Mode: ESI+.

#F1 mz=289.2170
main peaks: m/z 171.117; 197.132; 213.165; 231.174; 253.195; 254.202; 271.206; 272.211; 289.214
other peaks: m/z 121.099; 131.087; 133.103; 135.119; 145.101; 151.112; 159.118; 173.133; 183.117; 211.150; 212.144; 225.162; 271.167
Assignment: Ion C19H29O2+, likely [M+H]+ of C19H28O2; structure open. (p = 0.96). tR 287 s.
Structure candidates for C19H28O2 [M+H]+, most likely first: 0.13 Dehydroepiandrosterone, CC12CCC3C(CC=C4CC(O)CCC43C)C1CCC2=O; 0.87 something else

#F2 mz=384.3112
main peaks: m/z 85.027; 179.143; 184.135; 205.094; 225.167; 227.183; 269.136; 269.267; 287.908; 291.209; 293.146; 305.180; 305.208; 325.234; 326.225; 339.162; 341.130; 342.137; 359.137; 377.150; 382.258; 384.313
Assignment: Level 3: CAR 15:1 | C22H41NO4 | [M+H]+. tR 327 s.

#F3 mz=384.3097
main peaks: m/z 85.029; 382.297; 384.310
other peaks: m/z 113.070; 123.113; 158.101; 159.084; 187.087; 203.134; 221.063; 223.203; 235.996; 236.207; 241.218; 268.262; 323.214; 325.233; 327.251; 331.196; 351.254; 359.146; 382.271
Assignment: acylcarnitine; CAR 15:1; C22H41NO4; [M+H]+. tR 329 s.

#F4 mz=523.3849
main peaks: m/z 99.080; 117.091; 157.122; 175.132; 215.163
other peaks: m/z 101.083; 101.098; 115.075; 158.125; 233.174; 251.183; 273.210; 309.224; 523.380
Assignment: Ion C27H55O9+, likely [M+H]+ of C27H54O9; structure open. (p = 0.94). tR 339 s.
Structure candidates for C27H54O9 [M+H]+, most likely first: 0.14 C=CCOCC(C)OCC(C)OCC(C)OCC(C)OCC(C)OCC(C)OCC(C)OCC(C)O (in silico); 0.04 C=CCOC(C)COC(C)COC(C)COC(C)COC(C)COC(C)COC(C)COC(C)CO (in silico); 0.82 something else

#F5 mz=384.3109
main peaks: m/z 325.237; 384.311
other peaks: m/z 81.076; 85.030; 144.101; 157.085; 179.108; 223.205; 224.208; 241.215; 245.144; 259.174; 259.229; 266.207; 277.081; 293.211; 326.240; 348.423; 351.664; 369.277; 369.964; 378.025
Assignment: Ion formula C22H42NO4+; adduct and structure open. Class: Fatty Acyls. (p = 0.95). tR 339 s.

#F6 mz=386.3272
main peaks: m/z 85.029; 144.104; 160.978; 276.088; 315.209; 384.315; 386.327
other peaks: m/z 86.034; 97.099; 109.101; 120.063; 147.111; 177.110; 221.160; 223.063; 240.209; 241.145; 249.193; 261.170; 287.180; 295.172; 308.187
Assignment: [M+H]+ of CAR 15:0, C22H43NO4 (rule-based lipid annotation). tR 344 s.

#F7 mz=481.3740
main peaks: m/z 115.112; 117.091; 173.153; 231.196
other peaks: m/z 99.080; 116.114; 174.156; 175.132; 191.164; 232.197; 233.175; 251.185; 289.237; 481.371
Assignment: Ion formula C25H53O8+; adduct and structure open. (p = 1.00). tR 358 s.

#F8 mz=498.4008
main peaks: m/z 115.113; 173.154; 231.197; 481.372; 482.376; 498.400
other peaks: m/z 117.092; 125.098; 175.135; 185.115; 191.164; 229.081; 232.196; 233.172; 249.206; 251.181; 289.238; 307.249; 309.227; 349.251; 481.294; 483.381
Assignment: Ion C25H56NO8+, likely [M+NH4]+ of C25H52O8; structure open. Class: Organooxygen compounds. (p = 0.95). tR 358 s.
Structure candidates for C25H52O8 [M+NH4]+, most likely first: 0.30 CCCCOCC(C)OCC(C)OCC(C)OCC(C)OCC(C)OCC(C)OCC(C)O; 0.12 CC(C)COC(C)COC(C)COC(C)COC(C)COC(C)COC(C)COC(C)CO; 0.10 CCCCCC(O)COC(C)COC(C)COC(C)COC(C)COC(C)COC(C)CO; 0.09 CCCCOC(C)COC(C)COC(C)COC(C)COC(C)COC(C)COC(C)CO; 0.06 CCC(C)OCC(C)OCC(C)OCC(C)OCC(C)OCC(C)OCC(C)OCC(C)O; 0.33 something else

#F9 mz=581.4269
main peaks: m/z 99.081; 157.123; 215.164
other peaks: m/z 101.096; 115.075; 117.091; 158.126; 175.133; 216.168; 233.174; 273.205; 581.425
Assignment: Ion formula C30H61O10+; adduct and structure open. (p = 1.00). tR 359 s.

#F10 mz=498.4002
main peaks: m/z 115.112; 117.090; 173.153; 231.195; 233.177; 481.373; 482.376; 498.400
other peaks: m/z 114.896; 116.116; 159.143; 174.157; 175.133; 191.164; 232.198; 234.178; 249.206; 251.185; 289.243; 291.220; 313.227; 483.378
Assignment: Ion C25H56NO8+, likely [M+NH4]+ of C25H52O8; structure open. (p = 0.96). tR 359 s.
Structure candidates for C25H52O8 [M+NH4]+, most likely first: 0.30 CCCCOCC(C)OCC(C)OCC(C)OCC(C)OCC(C)OCC(C)OCC(C)O; 0.12 CC(C)COC(C)COC(C)COC(C)COC(C)COC(C)COC(C)COC(C)CO; 0.10 CCCCCC(O)COC(C)COC(C)COC(C)COC(C)COC(C)COC(C)CO; 0.09 CCCCOC(C)COC(C)COC(C)COC(C)COC(C)COC(C)COC(C)CO; 0.06 CCC(C)OCC(C)OCC(C)OCC(C)OCC(C)OCC(C)OCC(C)OCC(C)O; 0.33 something else

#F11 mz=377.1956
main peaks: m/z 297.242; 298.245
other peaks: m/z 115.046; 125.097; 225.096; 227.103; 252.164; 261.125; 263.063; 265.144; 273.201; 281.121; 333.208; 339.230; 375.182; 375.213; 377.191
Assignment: Ion C16H34NaO6S+, likely [M+Na]+ of C16H34O6S; structure open. (p = 0.93). tR 362 s.
Structure candidates for C16H34O6S [M+Na]+, most likely first: 0.46 2-(2-dodecoxyethoxy)ethyl hydrogen sulfate, CCCCCCCCCCCCOCCOCCOS(=O)(=O)O; 0.54 something else

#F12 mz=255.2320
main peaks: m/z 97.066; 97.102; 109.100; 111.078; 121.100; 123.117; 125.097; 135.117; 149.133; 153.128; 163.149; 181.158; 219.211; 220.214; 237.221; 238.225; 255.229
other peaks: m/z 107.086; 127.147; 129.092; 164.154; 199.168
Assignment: Ion formula C16H31O2+; adduct and structure open. (p = 1.00). tR 431 s.

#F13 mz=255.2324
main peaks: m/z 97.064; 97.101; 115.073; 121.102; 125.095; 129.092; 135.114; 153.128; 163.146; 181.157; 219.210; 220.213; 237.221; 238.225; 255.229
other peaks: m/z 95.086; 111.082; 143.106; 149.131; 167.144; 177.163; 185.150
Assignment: Ion formula C16H31O2+; adduct and structure open. (p = 1.00). tR 432 s.

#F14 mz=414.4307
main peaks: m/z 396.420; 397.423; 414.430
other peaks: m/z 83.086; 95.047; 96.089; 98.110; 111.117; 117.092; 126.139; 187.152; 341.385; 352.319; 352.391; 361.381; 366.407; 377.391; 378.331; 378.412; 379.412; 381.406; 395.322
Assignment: Ion formula probably C26H56NO2+. (p = 0.60). tR 487 s.

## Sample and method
Source: Homo sapiens
Acquired on: maXis
Study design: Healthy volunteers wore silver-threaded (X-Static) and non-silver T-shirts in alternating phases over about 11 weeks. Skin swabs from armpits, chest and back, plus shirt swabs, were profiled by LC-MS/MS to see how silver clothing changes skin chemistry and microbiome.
Clinical group: healthy
Material: skin swab, armpit
Time: Week 8
Method: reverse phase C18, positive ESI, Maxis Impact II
Title: Lululemon clothes study
